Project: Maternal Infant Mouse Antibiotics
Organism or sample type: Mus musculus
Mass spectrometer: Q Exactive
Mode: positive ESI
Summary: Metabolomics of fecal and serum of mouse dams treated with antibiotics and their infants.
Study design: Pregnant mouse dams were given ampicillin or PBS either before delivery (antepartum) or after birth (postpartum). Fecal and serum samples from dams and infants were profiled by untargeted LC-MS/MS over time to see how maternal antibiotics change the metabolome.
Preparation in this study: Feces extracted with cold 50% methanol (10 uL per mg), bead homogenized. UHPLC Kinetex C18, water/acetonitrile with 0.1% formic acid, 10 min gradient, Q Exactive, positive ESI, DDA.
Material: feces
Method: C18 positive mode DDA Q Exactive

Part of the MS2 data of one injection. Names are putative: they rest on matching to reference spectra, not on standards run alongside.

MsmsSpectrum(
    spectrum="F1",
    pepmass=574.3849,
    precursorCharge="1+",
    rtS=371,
    peaks=[(81.0702, 33), (86.0966, 148, "C5H12N+"), (89.0597, 27), (95.0857, 54, "C7H11+"), (104.1072, 999, "C5H14NO+"), (105.1107, 61), (109.1013, 27), (126.9312, 28), (146.9821, 158, "C2H5NaO4P+"), (307.8307, 30), (329.1561, 31), (477.5060, 29), (515.3105, 66, "C25H49NaO7P+ (loss of C3H9N)"), (567.3128, 31)]
)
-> C28H58NNaO7P+; most likely C28H58NO7P as [M+Na]+. No structure assigned. Estimated probability 0.95.

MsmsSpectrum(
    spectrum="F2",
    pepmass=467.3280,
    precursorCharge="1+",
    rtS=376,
    peaks=[(89.0599, 212), (95.0857, 47, "C7H11+"), (130.0654, 60, "C9H8N+"), (133.0861, 104), (144.0809, 40, "C10H10N+"), (146.0604, 125, "C9H8NO+"), (159.0920, 408, "C10H11N2+"), (177.1123, 30), (188.0709, 999, "C11H10NO2+"), (189.0741, 113), (205.0975, 374, "C11H13N2O2+"), (206.1012, 36), (283.1760, 98), (421.3221, 39, "C28H41N2O+ (loss of CH2O2)")]
)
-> [M+H]+ of C29H42N2O3. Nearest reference: FA 18:2 amide of tryptophan; the fit is partial. Double-bond position and branching are not determined.

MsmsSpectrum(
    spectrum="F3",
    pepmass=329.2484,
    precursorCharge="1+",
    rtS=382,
    peaks=[(67.0546, 230, "C5H7+"), (69.0703, 204, "C5H9+"), (71.0859, 447, "C5H11+"), (81.0701, 250, "C6H9+"), (83.0858, 214, "C6H11+"), (85.1015, 410, "C6H13+"), (95.0856, 355, "C7H11+"), (99.0806, 368, "C6H11O+"), (109.1013, 298, "C8H13+"), (113.0962, 270, "C7H13O+"), (121.1015, 189, "C9H13+"), (147.1172, 299, "C11H15+"), (279.2323, 999, "C18H31O2+ (loss of C4H2)"), (280.2357, 260)]
)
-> Composition C22H33O2+; not identified further. Estimated probability 1.00.

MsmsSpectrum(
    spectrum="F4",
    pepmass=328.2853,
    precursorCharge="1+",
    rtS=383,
    peaks=[(67.0548, 247, "C5H7+"), (69.0703, 196, "C5H9+"), (71.0859, 678, "C5H11+"), (81.0701, 330, "C6H9+"), (85.1014, 275, "C6H13+"), (95.0857, 346, "C7H11+"), (99.0806, 479, "C6H11O+"), (109.1014, 274, "C8H13+"), (113.0963, 243, "C7H13O+"), (147.1172, 480, "C11H15+"), (165.1275, 191, "C11H17O+"), (243.2110, 254, "C18H27+ (loss of CH11NO3)"), (279.2324, 999, "C18H31O2+ (loss of CH7NO)"), (280.2354, 260)]
)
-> Composition C19H38NO3+; not identified further. Estimated probability 1.00.

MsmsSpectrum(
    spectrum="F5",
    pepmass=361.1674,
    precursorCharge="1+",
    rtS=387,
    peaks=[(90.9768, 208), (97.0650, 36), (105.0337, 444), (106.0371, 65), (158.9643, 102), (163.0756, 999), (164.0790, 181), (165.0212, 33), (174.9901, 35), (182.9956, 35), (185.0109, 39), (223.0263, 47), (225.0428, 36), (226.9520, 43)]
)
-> No confident match or formula.

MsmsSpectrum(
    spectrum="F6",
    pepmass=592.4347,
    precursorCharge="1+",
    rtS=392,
    peaks=[(60.0814, 81, "C3H10N+"), (69.0701, 44, "C5H9+"), (81.0702, 42, "C6H9+"), (86.0967, 201, "C5H12N+"), (89.0599, 52), (104.1072, 999, "C5H14NO+"), (105.1104, 47), (123.0807, 39), (124.9999, 37), (135.1173, 36), (184.0737, 959, "C5H15NO4P+"), (185.0771, 50), (230.2318, 38), (465.9190, 37)]
)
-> [M+H]+ of LPC 23:1, C31H62NO7P (rule-based lipid annotation).

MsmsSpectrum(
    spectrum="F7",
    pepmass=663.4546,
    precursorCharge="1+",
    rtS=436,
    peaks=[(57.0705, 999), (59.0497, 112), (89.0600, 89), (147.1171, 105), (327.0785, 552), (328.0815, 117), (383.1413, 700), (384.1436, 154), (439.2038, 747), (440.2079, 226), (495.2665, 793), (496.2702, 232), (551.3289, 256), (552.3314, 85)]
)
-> Unknown.

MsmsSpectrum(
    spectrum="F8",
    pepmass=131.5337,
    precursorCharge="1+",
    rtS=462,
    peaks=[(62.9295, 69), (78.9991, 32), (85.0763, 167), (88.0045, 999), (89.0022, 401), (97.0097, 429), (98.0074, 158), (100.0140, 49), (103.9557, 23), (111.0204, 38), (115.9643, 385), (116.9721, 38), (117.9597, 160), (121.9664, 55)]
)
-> No annotation.

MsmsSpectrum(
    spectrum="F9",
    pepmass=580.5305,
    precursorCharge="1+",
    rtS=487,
    peaks=[(60.0449, 999, "C2H6NO+"), (67.0547, 162, "C5H7+"), (69.0703, 93, "C5H9+"), (81.0702, 186, "C6H9+"), (95.0858, 160, "C7H11+"), (97.1013, 78, "C7H13+"), (184.0735, 101, "C9H12O4+•"), (264.2690, 374, "C18H34N+"), (265.2532, 159, "C18H33O+"), (265.2727, 107), (282.2798, 515, "C18H36NO+"), (283.2834, 76), (300.2903, 303, "C18H38NO2+"), (318.3006, 122, "C18H40NO3+")]
)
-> Composition C36H70NO4+; not identified further. Estimated probability 1.00.
